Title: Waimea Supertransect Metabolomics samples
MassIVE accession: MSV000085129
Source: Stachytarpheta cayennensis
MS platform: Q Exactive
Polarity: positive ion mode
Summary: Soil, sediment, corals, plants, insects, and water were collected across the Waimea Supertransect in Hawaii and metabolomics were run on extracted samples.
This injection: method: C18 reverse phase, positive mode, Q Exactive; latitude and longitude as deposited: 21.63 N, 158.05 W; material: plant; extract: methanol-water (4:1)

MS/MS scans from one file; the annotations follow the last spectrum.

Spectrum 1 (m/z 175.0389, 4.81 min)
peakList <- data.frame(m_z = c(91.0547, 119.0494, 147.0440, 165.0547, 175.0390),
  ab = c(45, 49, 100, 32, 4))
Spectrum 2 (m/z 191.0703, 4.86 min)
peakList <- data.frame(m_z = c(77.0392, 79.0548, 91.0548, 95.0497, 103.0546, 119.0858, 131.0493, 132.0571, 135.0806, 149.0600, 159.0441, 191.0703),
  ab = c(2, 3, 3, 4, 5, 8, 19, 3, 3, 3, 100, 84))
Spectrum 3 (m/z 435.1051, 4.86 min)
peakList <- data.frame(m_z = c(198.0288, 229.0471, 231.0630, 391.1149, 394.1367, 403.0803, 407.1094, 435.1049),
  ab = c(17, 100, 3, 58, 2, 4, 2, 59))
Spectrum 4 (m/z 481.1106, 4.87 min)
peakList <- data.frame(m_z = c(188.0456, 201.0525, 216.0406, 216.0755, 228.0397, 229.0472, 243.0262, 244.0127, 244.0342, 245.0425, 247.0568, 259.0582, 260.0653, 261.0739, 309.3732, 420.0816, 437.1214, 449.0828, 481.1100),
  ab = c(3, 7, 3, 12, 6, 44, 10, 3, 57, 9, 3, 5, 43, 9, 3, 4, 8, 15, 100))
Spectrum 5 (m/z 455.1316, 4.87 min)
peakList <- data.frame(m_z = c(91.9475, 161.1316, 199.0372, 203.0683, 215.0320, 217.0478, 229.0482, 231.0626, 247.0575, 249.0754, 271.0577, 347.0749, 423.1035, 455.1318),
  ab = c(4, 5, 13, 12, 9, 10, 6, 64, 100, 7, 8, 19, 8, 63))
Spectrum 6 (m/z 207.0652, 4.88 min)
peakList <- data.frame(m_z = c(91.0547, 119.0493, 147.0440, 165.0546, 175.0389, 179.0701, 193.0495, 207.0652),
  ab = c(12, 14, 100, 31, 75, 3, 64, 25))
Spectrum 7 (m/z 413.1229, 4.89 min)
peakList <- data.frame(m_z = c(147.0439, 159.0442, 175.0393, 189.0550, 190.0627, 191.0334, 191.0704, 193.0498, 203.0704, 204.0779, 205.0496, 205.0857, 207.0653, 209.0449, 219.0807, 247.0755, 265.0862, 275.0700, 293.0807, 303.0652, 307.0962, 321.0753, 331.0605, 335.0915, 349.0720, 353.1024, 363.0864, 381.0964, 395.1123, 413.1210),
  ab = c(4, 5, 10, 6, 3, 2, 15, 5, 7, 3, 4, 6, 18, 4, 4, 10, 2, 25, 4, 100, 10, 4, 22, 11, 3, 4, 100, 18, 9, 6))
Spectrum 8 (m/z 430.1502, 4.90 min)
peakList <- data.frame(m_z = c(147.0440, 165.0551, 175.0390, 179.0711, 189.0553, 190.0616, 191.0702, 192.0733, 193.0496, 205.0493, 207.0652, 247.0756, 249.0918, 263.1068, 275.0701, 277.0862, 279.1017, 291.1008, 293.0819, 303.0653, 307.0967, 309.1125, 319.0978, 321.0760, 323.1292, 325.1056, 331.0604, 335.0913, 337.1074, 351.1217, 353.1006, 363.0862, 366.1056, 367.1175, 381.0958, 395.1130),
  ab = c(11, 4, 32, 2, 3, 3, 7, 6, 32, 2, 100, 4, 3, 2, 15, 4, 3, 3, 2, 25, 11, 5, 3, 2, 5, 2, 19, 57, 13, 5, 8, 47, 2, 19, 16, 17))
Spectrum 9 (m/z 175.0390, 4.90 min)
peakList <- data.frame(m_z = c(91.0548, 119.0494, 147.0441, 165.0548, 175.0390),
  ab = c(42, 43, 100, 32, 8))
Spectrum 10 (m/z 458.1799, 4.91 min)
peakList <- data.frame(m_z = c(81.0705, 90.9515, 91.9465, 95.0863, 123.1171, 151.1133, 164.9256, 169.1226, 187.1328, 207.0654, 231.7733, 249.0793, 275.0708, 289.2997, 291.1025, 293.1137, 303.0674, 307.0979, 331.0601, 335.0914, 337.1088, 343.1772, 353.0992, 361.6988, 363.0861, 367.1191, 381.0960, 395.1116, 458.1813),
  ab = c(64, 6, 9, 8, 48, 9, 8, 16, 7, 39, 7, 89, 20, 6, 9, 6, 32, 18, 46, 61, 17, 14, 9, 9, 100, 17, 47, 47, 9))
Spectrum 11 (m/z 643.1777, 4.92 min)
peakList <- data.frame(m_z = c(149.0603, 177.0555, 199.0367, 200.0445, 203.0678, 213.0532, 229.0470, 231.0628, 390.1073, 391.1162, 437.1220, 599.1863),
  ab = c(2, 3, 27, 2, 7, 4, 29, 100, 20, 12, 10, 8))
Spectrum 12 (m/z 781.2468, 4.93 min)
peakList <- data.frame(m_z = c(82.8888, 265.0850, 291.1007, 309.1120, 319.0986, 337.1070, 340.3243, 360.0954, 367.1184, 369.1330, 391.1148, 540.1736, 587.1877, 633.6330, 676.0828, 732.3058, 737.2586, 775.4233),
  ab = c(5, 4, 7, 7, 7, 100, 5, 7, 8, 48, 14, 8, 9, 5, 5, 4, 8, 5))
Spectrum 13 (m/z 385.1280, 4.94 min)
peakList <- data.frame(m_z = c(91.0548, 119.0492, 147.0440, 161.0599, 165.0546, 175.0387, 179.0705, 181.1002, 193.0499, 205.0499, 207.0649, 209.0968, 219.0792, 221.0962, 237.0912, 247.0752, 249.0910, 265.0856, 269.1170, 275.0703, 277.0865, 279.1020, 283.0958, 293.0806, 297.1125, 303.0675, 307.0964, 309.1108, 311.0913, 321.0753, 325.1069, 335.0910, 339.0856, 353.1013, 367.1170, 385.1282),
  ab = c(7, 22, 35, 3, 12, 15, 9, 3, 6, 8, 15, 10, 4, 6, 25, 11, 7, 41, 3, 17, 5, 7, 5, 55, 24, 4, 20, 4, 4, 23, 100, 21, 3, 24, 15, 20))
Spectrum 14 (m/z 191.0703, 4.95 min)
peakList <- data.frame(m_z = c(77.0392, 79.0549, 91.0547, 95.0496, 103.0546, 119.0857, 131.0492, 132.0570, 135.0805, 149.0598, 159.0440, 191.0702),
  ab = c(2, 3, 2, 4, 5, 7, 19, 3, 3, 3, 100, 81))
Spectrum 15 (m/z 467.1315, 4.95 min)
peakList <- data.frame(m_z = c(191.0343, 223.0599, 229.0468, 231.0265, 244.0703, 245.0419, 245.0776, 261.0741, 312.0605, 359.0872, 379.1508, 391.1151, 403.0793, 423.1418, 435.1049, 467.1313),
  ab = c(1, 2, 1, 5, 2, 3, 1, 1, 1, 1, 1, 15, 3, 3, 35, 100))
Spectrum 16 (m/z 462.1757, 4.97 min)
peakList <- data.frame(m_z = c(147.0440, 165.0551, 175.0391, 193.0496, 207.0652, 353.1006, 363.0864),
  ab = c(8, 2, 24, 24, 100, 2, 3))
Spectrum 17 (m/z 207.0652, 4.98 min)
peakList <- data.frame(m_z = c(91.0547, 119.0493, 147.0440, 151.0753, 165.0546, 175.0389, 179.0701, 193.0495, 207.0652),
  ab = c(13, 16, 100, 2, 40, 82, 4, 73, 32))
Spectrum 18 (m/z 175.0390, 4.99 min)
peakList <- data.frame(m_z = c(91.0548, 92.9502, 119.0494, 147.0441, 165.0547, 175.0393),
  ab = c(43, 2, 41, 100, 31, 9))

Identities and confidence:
1 (175.0389): Ion formula C10H7O3+; adduct and structure open.
2 (191.0703): Level 3: related to the [M+H-H2O]+ ion of Sinapyl alcohol, COc1cc(C=CCO)cc(OC)c1O, with -H2 (-2.0157 Da). 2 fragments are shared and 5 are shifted. Ion formula C11H11O3+. The scaffold is a hypothesis.
3 (435.1051): Ion formula C22H20NaO8+; adduct and structure open.
4 (481.1106): Fragment formulas: 261.0739 C12H14NaO5+, 245.0425 C11H10NaO5+, 243.0262 C11H8NaO5+, 229.0472 C11H10NaO4+. C23H22NaO10+; most likely C23H22O10 as [M+Na]+. No structure assigned.
5 (455.1316): Fragment formulas: 247.0575 C11H12NaO5+, 231.0626 C11H12NaO4+. C22H24NaO9+; most likely C22H24O9 as [M+Na]+. No structure assigned.
6 (207.0652): Ion formula C11H11O4+; adduct and structure open.
7 (413.1229): Assigned ions: 363.0864 C21H15O6+, 331.0605 C20H11O5+, 303.0652 C19H11O4+, 275.0700 C18H11O3+. Ion formula C22H21O8+; adduct and structure open.
8 (430.1502): Peaks explained: 363.0862 C21H15O6+, 335.0913 C20H15O5+, 303.0653 C19H11O4+, 207.0652 C11H11O4+, 193.0496 C10H9O4+, 175.0390 C10H7O3+. Ion formula C22H24NO8+; adduct and structure open.
9 (175.0390): Ion formula C10H7O3+; adduct and structure open.
10 (458.1799): Ion formula C24H28NO8+; adduct and structure open.
11 (643.1777): C33H32NaO12+; most likely C33H32O12 as [M+Na]+. No structure assigned.
Structure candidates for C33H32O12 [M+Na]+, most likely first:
  6% COC(=O)C=Cc1ccc(OC(=Cc2ccc(OC(=Cc3ccc(OC)c(OC)c3)C(=O)OC)c(OC)c2)C(=O)O)c(OC)c1 (in silico)
  6% CCOC(=O)C=Cc1cc(OC)c(O)c(-c2cc(C=C(Oc3ccc(C=CC(=O)OC)cc3OC)C(=O)O)cc(OC)c2O)c1 (in silico)
  88% not listed
12 (781.2468): No confident match or formula.
13 (385.1280): Ion formula C21H21O7+; adduct and structure open.
14 (191.0703): Level 3: related to the [M+H-H2O]+ ion of Sinapyl alcohol, COc1cc(C=CCO)cc(OC)c1O, with -H2 (-2.0157 Da). 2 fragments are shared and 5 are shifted. That gives C11H11O3+. The link is tentative.
15 (467.1315): C23H24NaO9+; most likely C23H24O9 as [M+Na]+. No structure assigned.
16 (462.1757): Best ion formula, uncertain: C23H28NO9+.
17 (207.0652): Ion formula C11H11O4+; adduct and structure open.
18 (175.0390): Ion formula C10H7O3+; adduct and structure open.
